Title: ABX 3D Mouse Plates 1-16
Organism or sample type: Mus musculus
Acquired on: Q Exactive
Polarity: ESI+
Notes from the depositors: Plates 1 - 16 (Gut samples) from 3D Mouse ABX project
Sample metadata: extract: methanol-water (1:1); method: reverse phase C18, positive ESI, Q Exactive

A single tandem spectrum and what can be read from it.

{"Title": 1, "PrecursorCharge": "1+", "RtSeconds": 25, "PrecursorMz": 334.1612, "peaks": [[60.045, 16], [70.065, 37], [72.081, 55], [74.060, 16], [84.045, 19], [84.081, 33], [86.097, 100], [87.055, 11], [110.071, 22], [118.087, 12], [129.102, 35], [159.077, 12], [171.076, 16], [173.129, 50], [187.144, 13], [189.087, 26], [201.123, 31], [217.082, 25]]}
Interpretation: Ion C13H24N3O7+, likely [M+H]+ of C13H23N3O7; structure open. Confidence 0.92.
Ranked candidates for C13H23N3O7 [M+H]+: Ile-Ser-Asp, CCC(C)C(N)C(=O)NC(CO)C(=O)NC(CC(=O)O)C(=O)O 0.04; Ile-Asp-Ser, CCC(C)C(N)C(=O)NC(CC(=O)O)C(=O)NC(CO)C(=O)O 0.03; Leu-Ser-Asp, CC(C)CC(N)C(=O)NC(CO)C(=O)NC(CC(=O)O)C(=O)O 0.03; something else 0.90
Peak assignments: 60.045 C2H6NO+; 70.065 C4H8N+; 72.081 C4H10N+; 74.060 C3H8NO+; 84.045 C4H6NO+; 84.081 C5H10N+; 86.097 C5H12N+; 87.055 C3H7N2O+; 110.071 C5H8N3+; 118.087 C5H12NO2+; 129.102 C6H13N2O+; 159.077 C6H11N2O3+; 171.076 C7H11N2O3+; 173.129 C8H17N2O2+; 187.144 C9H19N2O2+; 189.087 C7H13N2O4+; 201.123 C9H17N2O3+; 217.082 C8H13N2O5+
